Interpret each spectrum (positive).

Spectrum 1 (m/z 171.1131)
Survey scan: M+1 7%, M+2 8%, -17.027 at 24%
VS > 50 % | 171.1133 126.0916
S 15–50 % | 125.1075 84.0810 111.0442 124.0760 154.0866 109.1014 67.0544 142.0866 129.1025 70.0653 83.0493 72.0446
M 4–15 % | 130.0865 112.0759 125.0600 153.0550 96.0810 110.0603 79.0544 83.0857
Composition C8H15N2O2+; not identified further. RT = 5.5 min Collision energy 53.
Peaks:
- 67.0544 C5H7+ loss of C3H8N2O2
- 70.0653 C4H8N+ loss of C4H7NO2
- 72.0446 C3H6NO+ loss of C5H9NO
- 79.0544 C6H7+ loss of C2H8N2O2
- 83.0493 C5H7O+ loss of C3H8N2O
- 83.0857 C6H11+ loss of C2H4N2O2
- 84.0810 C5H10N+ loss of C3H5NO2
- 96.0810 C6H10N+ loss of C2H5NO2
- 110.0603 C6H8NO+ loss of C2H7NO
- 111.0442 C6H7O2+ loss of C2H8N2
- 112.0759 C6H10NO+ loss of C2H5NO
- 124.0760 C7H10NO+ loss of CH5NO
- 125.0600 C7H9O2+ loss of CH6N2
- 125.1075 C7H13N2+ loss of CH2O2
- 126.0916 C7H12NO+ loss of CH3NO
- 129.1025 C6H13N2O+ loss of C2H2O
- 130.0865 C6H12NO2+ loss of C2H3N
- 142.0866 C7H12NO2+ loss of CH3N
- 154.0866 C8H12NO2+ loss of NH3
- 171.1133 precursor

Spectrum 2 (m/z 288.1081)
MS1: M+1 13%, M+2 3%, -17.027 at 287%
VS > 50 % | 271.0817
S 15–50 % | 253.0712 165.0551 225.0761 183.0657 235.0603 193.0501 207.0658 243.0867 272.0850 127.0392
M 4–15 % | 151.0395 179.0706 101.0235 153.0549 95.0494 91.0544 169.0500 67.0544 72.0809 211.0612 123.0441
Composition C12H18NO7+; not identified further. RT = 5.5 min Collision energy 53.
Peaks:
- 67.0544 C5H7+
- 91.0544 C7H7+ loss of C5H11NO7
- 95.0494 C6H7O+ loss of C6H11NO6
- 101.0235 C4H5O3+ loss of C8H13NO4
- 123.0441 C7H7O2+ loss of C5H11NO5
- 127.0392 C6H7O3+ loss of C6H11NO4
- 151.0395 C8H7O3+ loss of C4H11NO4
- 153.0549 C8H9O3+ loss of C4H9NO4
- 165.0551 C9H9O3+ loss of C3H9NO4
- 169.0500 C8H9O4+ loss of C4H9NO3
- 179.0706 C10H11O3+ loss of C2H7NO4
- 183.0657 C9H11O4+ loss of C3H7NO3
- 193.0501 C10H9O4+ loss of C2H9NO3
- 207.0658 C11H11O4+ loss of CH7NO3
- 211.0612 C10H11O5+ loss of C2H7NO2
- 225.0761 C11H13O5+ loss of CH5NO2
- 235.0603 C12H11O5+ loss of 2 H2O + NH3
- 243.0867 C11H15O6+ loss of CH3NO
- 253.0712 C12H13O6+ loss of H2O + NH3
- 271.0817 C12H15O7+ loss of NH3

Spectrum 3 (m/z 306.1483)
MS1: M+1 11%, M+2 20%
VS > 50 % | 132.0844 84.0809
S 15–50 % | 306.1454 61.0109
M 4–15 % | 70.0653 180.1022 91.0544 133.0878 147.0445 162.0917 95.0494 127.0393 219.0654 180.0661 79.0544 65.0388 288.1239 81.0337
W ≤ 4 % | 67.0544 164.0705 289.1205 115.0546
Ion formula probably C12H24N3O4S+. RT = 5.5 min Collision energy 53.
Peaks:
- 61.0109 C2H5S+
- 65.0388 C5H5+
- 70.0653 C4H8N+
- 79.0544 C6H7+
- 81.0337 C5H5O+
- 84.0809 C5H10N+
- 91.0544 C7H7+
- 95.0494 C6H7O+
- 127.0393 C6H7O3+ loss of C6H17N3OS
- 132.0844 C6H14NS+ loss of C6H10N2O4
- 147.0445 C9H7O2+ loss of C3H17N3O2S
- 162.0917 C10H12NO+ loss of C2H12N2O3S
- 180.0661 C9H10NO3+ loss of C3H14N2OS
- 180.1022 C10H14NO2+ loss of C2H10N2O2S
- 306.1454 precursor

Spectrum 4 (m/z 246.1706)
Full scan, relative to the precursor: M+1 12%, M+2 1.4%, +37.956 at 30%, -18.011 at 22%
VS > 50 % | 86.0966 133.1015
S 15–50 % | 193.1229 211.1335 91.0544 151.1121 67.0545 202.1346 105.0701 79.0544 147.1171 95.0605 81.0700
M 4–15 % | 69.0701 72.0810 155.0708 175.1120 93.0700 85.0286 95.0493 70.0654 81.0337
Composition C12H24NO4+; not identified further. RT = 5.5 min Collision energy 53.
Peaks:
- 67.0545 C5H7+ loss of C7H17NO4
- 69.0701 C5H9+ loss of C7H15NO4
- 79.0544 C6H7+ loss of C6H17NO4
- 81.0337 C5H5O+ loss of C7H19NO3
- 81.0700 C6H9+ loss of C6H15NO4
- 85.0286 C4H5O2+ loss of C8H19NO2
- 91.0544 C7H7+ loss of C5H17NO4
- 93.0700 C7H9+ loss of C5H15NO4
- 95.0493 C6H7O+ loss of C6H17NO3
- 105.0701 C8H9+ loss of C4H15NO4
- 133.1015 C10H13+ loss of C2H11NO4
- 147.1171 C11H15+ loss of CH9NO4
- 151.1121 C10H15O+ loss of C2H9NO3
- 175.1120 C12H15O+ loss of H9NO3
- 193.1229 C12H17O2+ loss of 2 H2O + NH3
- 211.1335 C12H19O3+ loss of H2O + NH3

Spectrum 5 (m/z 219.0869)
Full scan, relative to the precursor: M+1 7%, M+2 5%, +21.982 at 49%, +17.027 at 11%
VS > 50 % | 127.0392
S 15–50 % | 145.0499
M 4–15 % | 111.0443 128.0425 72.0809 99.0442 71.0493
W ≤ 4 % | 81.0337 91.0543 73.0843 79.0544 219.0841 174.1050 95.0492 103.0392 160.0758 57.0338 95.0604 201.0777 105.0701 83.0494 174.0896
C9H15O6+; most likely C9H14O6 as [M+H]+. No structure assigned. RT = 5.5 min Collision energy 53.
Peaks:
- 71.0493 C4H7O+ loss of C5H8O5
- 99.0442 C5H7O2+ loss of C4H8O4
- 111.0443 C6H7O2+ loss of C3H8O4
- 127.0392 C6H7O3+ loss of C3H8O3
- 145.0499 C6H9O4+ loss of C3H6O2
- 219.0841 precursor

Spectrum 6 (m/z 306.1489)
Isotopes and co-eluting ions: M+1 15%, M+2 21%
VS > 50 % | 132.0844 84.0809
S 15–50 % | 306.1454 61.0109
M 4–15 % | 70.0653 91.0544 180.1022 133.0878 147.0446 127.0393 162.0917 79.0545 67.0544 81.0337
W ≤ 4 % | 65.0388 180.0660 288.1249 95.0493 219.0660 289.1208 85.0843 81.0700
Ion formula probably C12H24N3O4S+. RT = 5.6 min Collision energy 53.
Peaks:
- 61.0109 C2H5S+
- 67.0544 C5H7+
- 70.0653 C4H8N+
- 79.0545 C6H7+
- 81.0337 C5H5O+
- 84.0809 C5H10N+
- 91.0544 C7H7+
- 127.0393 C6H7O3+ loss of C6H17N3OS
- 132.0844 C6H14NS+ loss of C6H10N2O4
- 147.0446 C9H7O2+ loss of C3H17N3O2S
- 162.0917 C10H12NO+ loss of C2H12N2O3S
- 180.1022 C10H14NO2+ loss of C2H10N2O2S
- 306.1454 precursor

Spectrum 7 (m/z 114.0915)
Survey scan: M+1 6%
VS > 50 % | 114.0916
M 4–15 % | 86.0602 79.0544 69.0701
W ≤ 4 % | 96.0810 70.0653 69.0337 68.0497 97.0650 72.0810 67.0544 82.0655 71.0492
Composition C6H12NO+; not identified further. RT = 5.6 min Collision energy 53.
Peaks:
- 67.0544 C5H7+ loss of CH5NO
- 68.0497 C4H6N+ loss of C2H6O
- 69.0337 C4H5O+ loss of C2H7N
- 69.0701 C5H9+ loss of CH3NO
- 70.0653 C4H8N+ loss of C2H4O
- 71.0492 C4H7O+ loss of C2H5N
- 72.0810 C4H10N+ loss of C2H2O
- 79.0544 C6H7+ loss of H2O + NH3
- 82.0655 C5H8N+ loss of CH4O
- 86.0602 C4H8NO+ loss of C2H4
- 96.0810 C6H10N+ loss of H2O
- 97.0650 C6H9O+ loss of NH3
- 114.0916 precursor

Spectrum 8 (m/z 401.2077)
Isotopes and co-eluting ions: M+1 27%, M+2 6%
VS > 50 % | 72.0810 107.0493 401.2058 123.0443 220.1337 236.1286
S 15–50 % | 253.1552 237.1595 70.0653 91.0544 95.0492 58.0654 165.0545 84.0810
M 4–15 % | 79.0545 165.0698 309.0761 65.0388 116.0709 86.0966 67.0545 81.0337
C22H29N2O5+; most likely C22H28N2O5 as [M+H]+. No structure assigned. RT = 5.6 min Collision energy 53.
Peaks:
- 58.0654 C3H8N+
- 65.0388 C5H5+
- 67.0545 C5H7+
- 70.0653 C4H8N+
- 72.0810 C4H10N+
- 79.0545 C6H7+
- 81.0337 C5H5O+
- 84.0810 C5H10N+
- 86.0966 C5H12N+
- 91.0544 C7H7+
- 95.0492 C6H7O+
- 107.0493 C7H7O+
- 116.0709 C5H10NO2+
- 123.0443 C7H7O2+
- 165.0545 C9H9O3+
- 165.0698 C13H9+
- 220.1337 C13H18NO2+ loss of C9H11NO3
- 236.1286 C13H18NO3+ loss of C9H11NO2
- 237.1595 C13H21N2O2+ loss of C9H8O3
- 253.1552 C13H21N2O3+ loss of C9H8O2
- 401.2058 precursor
Chance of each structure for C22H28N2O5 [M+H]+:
- O=C(CCc1ccc(O)cc1)NCCCCNC(=O)CCc1ccc(O)c(O)c1 (in silico), p=22%
- other, p=78%

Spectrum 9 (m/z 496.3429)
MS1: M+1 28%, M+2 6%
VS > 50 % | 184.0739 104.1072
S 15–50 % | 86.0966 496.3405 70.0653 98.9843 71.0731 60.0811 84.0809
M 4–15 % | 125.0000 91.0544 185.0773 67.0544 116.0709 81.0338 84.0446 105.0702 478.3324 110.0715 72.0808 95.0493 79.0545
Composition C24H51NO7P+; not identified further. RT = 5.6 min Collision energy 53.
Peaks:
- 60.0811 C3H10N+
- 67.0544 C5H7+
- 70.0653 C4H8N+
- 72.0808 C4H10N+
- 79.0545 C6H7+
- 81.0338 C5H5O+
- 84.0446 C4H6NO+
- 84.0809 C5H10N+
- 86.0966 C5H12N+
- 91.0544 C7H7+
- 95.0493 C6H7O+
- 98.9843 H4O4P+
- 104.1072 C5H14NO+
- 105.0702 C8H9+
- 116.0709 C5H10NO2+
- 125.0000 C2H6O4P+
- 184.0739 C5H15NO4P+
- 496.3405 precursor

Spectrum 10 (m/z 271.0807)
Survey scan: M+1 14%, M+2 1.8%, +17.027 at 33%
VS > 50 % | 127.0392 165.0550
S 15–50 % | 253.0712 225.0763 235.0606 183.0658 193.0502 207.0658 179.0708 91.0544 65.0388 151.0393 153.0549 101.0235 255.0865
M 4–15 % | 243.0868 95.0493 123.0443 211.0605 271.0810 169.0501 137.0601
C12H15O7+; most likely C12H14O7 as [M+H]+. No structure assigned. RT = 5.7 min Collision energy 53.
Peaks:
- 65.0388 C5H5+
- 91.0544 C7H7+ loss of C5H8O7
- 95.0493 C6H7O+ loss of C6H8O6
- 101.0235 C4H5O3+ loss of C8H10O4
- 123.0443 C7H7O2+ loss of C5H8O5
- 127.0392 C6H7O3+ loss of C6H8O4
- 137.0601 C8H9O2+ loss of C4H6O5
- 151.0393 C8H7O3+ loss of C4H8O4
- 153.0549 C8H9O3+ loss of C4H6O4
- 165.0550 C9H9O3+ loss of C3H6O4
- 169.0501 C8H9O4+ loss of C4H6O3
- 179.0708 C10H11O3+ loss of C2H4O4
- 183.0658 C9H11O4+ loss of C3H4O3
- 193.0502 C10H9O4+ loss of C2H6O3
- 207.0658 C11H11O4+ loss of CH2O2 + H2O
- 211.0605 C10H11O5+ loss of C2H4O2
- 225.0763 C11H13O5+ loss of CH2O2
- 235.0606 C12H11O5+ loss of 2 H2O
- 243.0868 C11H15O6+ loss of CO
- 253.0712 C12H13O6+ loss of H2O
- 271.0810 precursor

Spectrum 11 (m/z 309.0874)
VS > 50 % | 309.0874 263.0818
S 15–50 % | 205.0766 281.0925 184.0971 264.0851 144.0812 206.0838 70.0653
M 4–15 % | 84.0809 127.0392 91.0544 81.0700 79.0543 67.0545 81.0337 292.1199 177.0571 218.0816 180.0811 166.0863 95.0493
C17H13N2O4+; most likely C17H12N2O4 as [M+H]+. No structure assigned. RT = 5.7 min Collision energy 53.
Peaks:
- 67.0545 C5H7+
- 79.0543 C6H7+
- 81.0337 C5H5O+
- 91.0544 C7H7+
- 95.0493 C6H7O+
- 127.0392 C6H7O3+ loss of C11H6N2O
- 180.0811 C13H10N+ loss of C4H3NO4
- 205.0766 C14H9N2+ loss of C3H4O4
- 206.0838 C14H10N2+•
- 263.0818 C16H11N2O2+ loss of CH2O2
- 281.0925 C16H13N2O3+ loss of CO
- 309.0874 precursor
Chance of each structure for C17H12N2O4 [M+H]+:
- Flazin, O=C(O)c1cc2c([nH]c3ccccc32)c(-c2ccc(CO)o2)n1, p=16%
- other, p=84%

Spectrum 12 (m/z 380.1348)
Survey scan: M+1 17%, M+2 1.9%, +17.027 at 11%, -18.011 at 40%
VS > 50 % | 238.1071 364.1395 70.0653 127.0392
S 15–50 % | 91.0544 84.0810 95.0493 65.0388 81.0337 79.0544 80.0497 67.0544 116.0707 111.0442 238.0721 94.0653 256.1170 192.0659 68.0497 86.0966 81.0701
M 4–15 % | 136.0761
Formula only (level 4): ion C18H22NO8+; adduct uncertain. RT = 5.7 min Collision energy 53.
Peaks:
- 65.0388 C5H5+
- 67.0544 C5H7+
- 79.0544 C6H7+
- 81.0337 C5H5O+
- 81.0701 C6H9+
- 91.0544 C7H7+
- 95.0493 C6H7O+
- 111.0442 C6H7O2+
- 127.0392 C6H7O3+
- 192.0659 C10H10NO3+ loss of C8H12O5
- 238.0721 C11H12NO5+ loss of C7H10O3
- 238.1071 C12H16NO4+ loss of C6H6O4

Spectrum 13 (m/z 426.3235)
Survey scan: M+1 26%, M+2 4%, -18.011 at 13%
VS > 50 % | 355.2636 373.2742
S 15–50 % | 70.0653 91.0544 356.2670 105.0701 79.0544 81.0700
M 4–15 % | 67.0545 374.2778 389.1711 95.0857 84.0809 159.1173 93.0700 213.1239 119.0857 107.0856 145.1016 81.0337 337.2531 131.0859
Ion formula probably C24H44NO5+. RT = 5.7 min Collision energy 53.
Peaks:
- 67.0545 C5H7+
- 79.0544 C6H7+
- 81.0337 C5H5O+
- 81.0700 C6H9+
- 91.0544 C7H7+
- 93.0700 C7H9+
- 95.0857 C7H11+
- 105.0701 C8H9+
- 107.0856 C8H11+
- 119.0857 C9H11+
- 131.0859 C10H11+
- 145.1016 C11H13+
- 159.1173 C12H15+
- 337.2531 C24H33O+ loss of H11NO4
- 355.2636 C24H35O2+ loss of H9NO3
- 373.2742 C24H37O3+ loss of 2 H2O + NH3

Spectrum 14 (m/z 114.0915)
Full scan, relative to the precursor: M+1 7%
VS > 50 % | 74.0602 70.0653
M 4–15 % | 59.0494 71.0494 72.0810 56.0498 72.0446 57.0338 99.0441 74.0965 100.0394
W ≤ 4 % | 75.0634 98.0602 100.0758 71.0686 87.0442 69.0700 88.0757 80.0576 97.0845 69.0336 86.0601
C6H12NO+; most likely C6H11NO as [M+H]+. No structure assigned. RT = 5.7 min Collision energy 53.
Peaks:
- 56.0498 C3H6N+ loss of C3H6O
- 57.0338 C3H5O+ loss of C3H7N
- 59.0494 C3H7O+ loss of C3H5N
- 70.0653 C4H8N+ loss of C2H4O
- 71.0494 C4H7O+ loss of C2H5N
- 72.0446 C3H6NO+ loss of C3H6
- 72.0810 C4H10N+ loss of C2H2O
- 74.0602 C3H8NO+ loss of C3H4
Chance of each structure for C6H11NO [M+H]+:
- 2,4,5-trimethyl-2,5-dihydro-1,3-oxazole, CC1=NC(C)OC1C, p=14%
- other, p=86%

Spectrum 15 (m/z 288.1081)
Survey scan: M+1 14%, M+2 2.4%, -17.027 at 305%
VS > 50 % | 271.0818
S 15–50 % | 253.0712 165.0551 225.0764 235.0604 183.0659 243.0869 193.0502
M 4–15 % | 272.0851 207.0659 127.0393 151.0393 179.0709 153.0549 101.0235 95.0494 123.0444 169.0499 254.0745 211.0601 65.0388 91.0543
C12H18NO7+; most likely C12H14O7 as [M+NH4]+. No structure assigned. RT = 5.7 min Collision energy 53.
Peaks:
- 65.0388 C5H5+
- 91.0543 C7H7+ loss of C5H11NO7
- 95.0494 C6H7O+ loss of C6H11NO6
- 101.0235 C4H5O3+ loss of C8H13NO4
- 123.0444 C7H7O2+ loss of C5H11NO5
- 127.0393 C6H7O3+ loss of C6H11NO4
- 151.0393 C8H7O3+ loss of C4H11NO4
- 153.0549 C8H9O3+ loss of C4H9NO4
- 165.0551 C9H9O3+ loss of C3H9NO4
- 169.0499 C8H9O4+ loss of C4H9NO3
- 179.0709 C10H11O3+ loss of C2H7NO4
- 183.0659 C9H11O4+ loss of C3H7NO3
- 193.0502 C10H9O4+ loss of C2H9NO3
- 207.0659 C11H11O4+ loss of CH7NO3
- 211.0601 C10H11O5+ loss of C2H7NO2
- 225.0764 C11H13O5+ loss of CH5NO2
- 235.0604 C12H11O5+ loss of 2 H2O + NH3
- 243.0869 C11H15O6+ loss of CH3NO
- 253.0712 C12H13O6+ loss of H2O + NH3
- 271.0818 C12H15O7+ loss of NH3

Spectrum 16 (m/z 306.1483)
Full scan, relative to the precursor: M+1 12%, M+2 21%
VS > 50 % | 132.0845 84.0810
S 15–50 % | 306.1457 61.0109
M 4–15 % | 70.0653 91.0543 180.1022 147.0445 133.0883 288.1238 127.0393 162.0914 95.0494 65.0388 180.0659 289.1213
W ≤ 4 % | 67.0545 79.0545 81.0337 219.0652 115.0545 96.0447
Ion formula probably C12H24N3O4S+. RT = 5.7 min Collision energy 53.
Peaks:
- 61.0109 C2H5S+
- 65.0388 C5H5+
- 70.0653 C4H8N+
- 84.0810 C5H10N+
- 91.0543 C7H7+
- 95.0494 C6H7O+
- 127.0393 C6H7O3+ loss of C6H17N3OS
- 132.0845 C6H14NS+ loss of C6H10N2O4
- 147.0445 C9H7O2+ loss of C3H17N3O2S
- 162.0914 C10H12NO+ loss of C2H12N2O3S
- 180.0659 C9H10NO3+ loss of C3H14N2OS
- 180.1022 C10H14NO2+ loss of C2H10N2O2S
- 289.1213 C12H21N2O4S+ loss of NH3
- 306.1457 precursor

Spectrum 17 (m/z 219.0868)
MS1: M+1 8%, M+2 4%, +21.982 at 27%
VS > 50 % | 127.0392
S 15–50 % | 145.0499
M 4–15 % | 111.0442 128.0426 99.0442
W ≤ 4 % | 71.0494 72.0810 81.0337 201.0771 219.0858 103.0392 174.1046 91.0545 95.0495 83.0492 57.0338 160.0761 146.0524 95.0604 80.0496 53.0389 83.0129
C9H15O6+; most likely C9H14O6 as [M+H]+. No structure assigned. RT = 5.7 min Collision energy 53.
Peaks:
- 99.0442 C5H7O2+ loss of C4H8O4
- 111.0442 C6H7O2+ loss of C3H8O4
- 127.0392 C6H7O3+ loss of C3H8O3
- 145.0499 C6H9O4+ loss of C3H6O2
- 219.0858 precursor

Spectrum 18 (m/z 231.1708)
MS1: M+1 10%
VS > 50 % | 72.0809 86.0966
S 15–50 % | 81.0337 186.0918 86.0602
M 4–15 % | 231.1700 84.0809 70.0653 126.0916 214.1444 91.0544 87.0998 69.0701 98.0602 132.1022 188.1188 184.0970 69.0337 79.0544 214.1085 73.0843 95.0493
Composition C11H23N2O3+; not identified further. Likely class: Carboxylic acids and derivatives. RT = 5.8 min Collision energy 53.
Peaks:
- 69.0337 C4H5O+ loss of C7H18N2O2
- 69.0701 C5H9+ loss of C6H14N2O3
- 70.0653 C4H8N+ loss of C7H15NO3
- 72.0809 C4H10N+ loss of C7H13NO3
- 79.0544 C6H7+ loss of C5H16N2O3
- 81.0337 C5H5O+ loss of C6H18N2O2
- 84.0809 C5H10N+ loss of C6H13NO3
- 86.0602 C4H8NO+ loss of C7H15NO2
- 86.0966 C5H12N+ loss of C6H11NO3
- 91.0544 C7H7+ loss of C4H16N2O3
- 95.0493 C6H7O+ loss of C5H16N2O2
- 98.0602 C5H8NO+ loss of C6H15NO2
- 126.0916 C7H12NO+ loss of C4H11NO2
- 132.1022 C6H14NO2+ loss of C5H9NO
- 214.1444 C11H20NO3+ loss of NH3
- 231.1700 precursor

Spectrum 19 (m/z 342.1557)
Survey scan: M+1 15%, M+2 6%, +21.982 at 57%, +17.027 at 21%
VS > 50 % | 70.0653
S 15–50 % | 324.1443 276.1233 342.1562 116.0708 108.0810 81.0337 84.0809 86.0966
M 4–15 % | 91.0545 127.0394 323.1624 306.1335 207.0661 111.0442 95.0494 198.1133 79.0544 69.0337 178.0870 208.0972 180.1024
C16H24NO7+; most likely C16H23NO7 as [M+H]+. No structure assigned. RT = 5.8 min Collision energy 53.
Peaks:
- 69.0337 C4H5O+
- 70.0653 C4H8N+
- 79.0544 C6H7+
- 81.0337 C5H5O+
- 84.0809 C5H10N+
- 86.0966 C5H12N+
- 91.0545 C7H7+
- 95.0494 C6H7O+
- 108.0810 C7H10N+
- 111.0442 C6H7O2+
- 116.0708 C5H10NO2+
- 127.0394 C6H7O3+
- 178.0870 C10H12NO2+ loss of C6H12O5
- 180.1024 C10H14NO2+ loss of C6H10O5
- 198.1133 C10H16NO3+ loss of C6H8O4
- 207.0661 C11H11O4+ loss of C5H13NO3
- 208.0972 C11H14NO3+ loss of C5H10O4
- 276.1233 C15H18NO4+ loss of CH6O3
- 306.1335 C16H20NO5+ loss of 2 H2O
- 324.1443 C16H22NO6+ loss of H2O
- 342.1562 precursor

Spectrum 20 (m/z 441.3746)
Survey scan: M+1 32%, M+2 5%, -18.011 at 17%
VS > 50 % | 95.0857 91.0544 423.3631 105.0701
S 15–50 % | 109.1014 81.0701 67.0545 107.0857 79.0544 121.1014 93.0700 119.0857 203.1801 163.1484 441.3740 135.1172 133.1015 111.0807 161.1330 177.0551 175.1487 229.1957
Level 4: C30H49O2+. RT = 5.8 min Collision energy 53.
Peaks:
- 67.0545 C5H7+
- 79.0544 C6H7+
- 81.0701 C6H9+
- 91.0544 C7H7+
- 93.0700 C7H9+
- 95.0857 C7H11+
- 105.0701 C8H9+
- 107.0857 C8H11+
- 109.1014 C8H13+
- 111.0807 C7H11O+
- 119.0857 C9H11+
- 121.1014 C9H13+
- 133.1015 C10H13+
- 135.1172 C10H15+
- 161.1330 C12H17+
- 163.1484 C12H19+
- 175.1487 C13H19+
- 203.1801 C15H23+
- 229.1957 C17H25+
- 423.3631 C30H47O+ loss of H2O
- 441.3740 precursor

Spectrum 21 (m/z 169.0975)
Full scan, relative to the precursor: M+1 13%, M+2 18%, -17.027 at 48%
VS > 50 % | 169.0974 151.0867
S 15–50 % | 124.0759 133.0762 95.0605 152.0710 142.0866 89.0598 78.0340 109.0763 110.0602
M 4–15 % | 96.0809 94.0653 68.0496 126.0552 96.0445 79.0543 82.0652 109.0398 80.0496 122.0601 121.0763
C8H13N2O2+; most likely C8H12N2O2 as [M+H]+. No structure assigned. RT = 5.8 min Collision energy 53.
Peaks:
- 68.0496 C4H6N+ loss of C4H7NO2
- 78.0340 C5H4N+ loss of C3H9NO2
- 79.0543 C6H7+ loss of C2H6N2O2
- 80.0496 C5H6N+ loss of C3H7NO2
- 82.0652 C5H8N+ loss of C3H5NO2
- 94.0653 C6H8N+ loss of C2H5NO2
- 95.0605 C5H7N2+ loss of C3H6O2
- 96.0445 C5H6NO+ loss of C3H7NO
- 96.0809 C6H10N+ loss of C2H3NO2
- 109.0398 C5H5N2O+ loss of C3H8O
- 109.0763 C6H9N2+ loss of C2H4O2
- 110.0602 C6H8NO+ loss of C2H5NO
- 121.0763 C7H9N2+ loss of CH4O2
- 122.0601 C7H8NO+ loss of CH5NO
- 124.0759 C7H10NO+ loss of CH3NO
- 126.0552 C6H8NO2+ loss of C2H5N
- 133.0762 C8H9N2+ loss of 2 H2O
- 142.0866 C7H12NO2+ loss of HCN
- 151.0867 C8H11N2O+ loss of H2O
- 152.0710 C8H10NO2+ loss of NH3
- 169.0974 precursor
Chance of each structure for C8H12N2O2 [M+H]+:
- 2-[5-(2-hydroxyethyl)pyrazin-2-yl]ethanol, OCCc1cnc(CCO)cn1, p=15%
- other, p=85%

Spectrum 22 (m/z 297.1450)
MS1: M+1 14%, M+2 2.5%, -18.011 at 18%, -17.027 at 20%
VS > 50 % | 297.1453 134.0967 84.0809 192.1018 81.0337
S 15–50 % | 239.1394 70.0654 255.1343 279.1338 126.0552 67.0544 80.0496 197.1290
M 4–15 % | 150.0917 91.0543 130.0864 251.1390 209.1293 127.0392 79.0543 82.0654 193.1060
Composition C14H21N2O5+; not identified further. RT = 5.8 min Collision energy 53.
Peaks:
- 67.0544 C5H7+
- 70.0654 C4H8N+
- 79.0543 C6H7+
- 80.0496 C5H6N+
- 81.0337 C5H5O+
- 82.0654 C5H8N+
- 84.0809 C5H10N+
- 91.0543 C7H7+
- 126.0552 C6H8NO2+ loss of C8H13NO3
- 127.0392 C6H7O3+ loss of C8H14N2O2
- 130.0864 C6H12NO2+ loss of C8H9NO3
- 134.0967 C9H12N+ loss of C5H9NO5
- 150.0917 C9H12NO+ loss of C5H9NO4
- 192.1018 C11H14NO2+ loss of C3H7NO3
- 197.1290 C10H17N2O2+ loss of C4H4O3
- 209.1293 C11H17N2O2+ loss of C3H4O3
- 239.1394 C12H19N2O3+ loss of C2H2O2
- 251.1390 C13H19N2O3+ loss of CH2O2
- 255.1343 C12H19N2O4+ loss of C2H2O
- 279.1338 C14H19N2O4+ loss of H2O
- 297.1453 precursor

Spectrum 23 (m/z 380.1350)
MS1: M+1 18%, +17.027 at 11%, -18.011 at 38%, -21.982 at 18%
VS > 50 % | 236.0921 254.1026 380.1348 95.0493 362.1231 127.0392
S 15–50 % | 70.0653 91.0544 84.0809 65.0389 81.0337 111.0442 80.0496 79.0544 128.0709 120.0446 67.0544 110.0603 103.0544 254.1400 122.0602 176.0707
Ion formula probably C18H22NO8+. RT = 5.8 min Collision energy 53.
Peaks:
- 65.0389 C5H5+
- 67.0544 C5H7+
- 70.0653 C4H8N+
- 79.0544 C6H7+
- 80.0496 C5H6N+
- 81.0337 C5H5O+
- 84.0809 C5H10N+
- 91.0544 C7H7+
- 95.0493 C6H7O+
- 103.0544 C8H7+
- 110.0603 C6H8NO+
- 111.0442 C6H7O2+
- 120.0446 C7H6NO+
- 122.0602 C7H8NO+
- 127.0392 C6H7O3+
- 128.0709 C6H10NO2+
- 176.0707 C10H10NO2+
- 236.0921 C12H14NO4+ loss of C6H8O4
- 254.1026 C12H16NO5+ loss of C6H6O3
- 362.1231 C18H20NO7+ loss of H2O
- 380.1348 precursor

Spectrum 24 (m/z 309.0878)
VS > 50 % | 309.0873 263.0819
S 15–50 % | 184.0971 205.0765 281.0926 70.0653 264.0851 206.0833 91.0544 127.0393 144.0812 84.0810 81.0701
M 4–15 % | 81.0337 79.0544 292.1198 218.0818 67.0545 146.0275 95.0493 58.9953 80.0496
C17H13N2O4+; most likely C17H12N2O4 as [M+H]+. No structure assigned. RT = 5.8 min Collision energy 53.
Peaks:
- 67.0545 C5H7+
- 79.0544 C6H7+
- 80.0496 C5H6N+
- 81.0337 C5H5O+
- 91.0544 C7H7+
- 95.0493 C6H7O+
- 127.0393 C6H7O3+ loss of C11H6N2O
- 205.0765 C14H9N2+ loss of C3H4O4
- 206.0833 C14H10N2+•
- 263.0819 C16H11N2O2+ loss of CH2O2
- 281.0926 C16H13N2O3+ loss of CO
- 309.0873 precursor
Chance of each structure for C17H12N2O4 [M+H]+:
- Flazin, O=C(O)c1cc2c([nH]c3ccccc32)c(-c2ccc(CO)o2)n1, p=16%
- other, p=84%

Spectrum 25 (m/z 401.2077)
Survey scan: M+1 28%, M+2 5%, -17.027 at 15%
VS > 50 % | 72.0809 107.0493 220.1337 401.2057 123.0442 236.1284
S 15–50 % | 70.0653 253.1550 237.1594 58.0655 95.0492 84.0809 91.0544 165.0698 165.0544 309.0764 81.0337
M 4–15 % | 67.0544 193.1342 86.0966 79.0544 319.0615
C22H29N2O5+; most likely C22H28N2O5 as [M+H]+. No structure assigned. Likely class: Phenols. RT = 5.9 min Collision energy 53.
Peaks:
- 58.0655 C3H8N+
- 67.0544 C5H7+
- 70.0653 C4H8N+
- 72.0809 C4H10N+
- 79.0544 C6H7+
- 81.0337 C5H5O+
- 84.0809 C5H10N+
- 86.0966 C5H12N+
- 91.0544 C7H7+
- 95.0492 C6H7O+
- 107.0493 C7H7O+
- 123.0442 C7H7O2+
- 165.0544 C9H9O3+
- 165.0698 C13H9+
- 193.1342 C11H17N2O+
- 220.1337 C13H18NO2+ loss of C9H11NO3
- 236.1284 C13H18NO3+ loss of C9H11NO2
- 237.1594 C13H21N2O2+ loss of C9H8O3
- 253.1550 C13H21N2O3+ loss of C9H8O2
- 401.2057 precursor
Chance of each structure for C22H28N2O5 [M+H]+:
- O=C(CCc1ccc(O)cc1)NCCCCNC(=O)CCc1ccc(O)c(O)c1 (in silico), p=22%
- other, p=78%

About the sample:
Study organism: Mus musculus
Mass spectrometer: Thermo Q Exactive Orbitrap
Sample metadata: chromatography: HILIC; Merck SeQuant ZIC-pHILIC (150 x 2.1mm,5um); material: Feces
Title: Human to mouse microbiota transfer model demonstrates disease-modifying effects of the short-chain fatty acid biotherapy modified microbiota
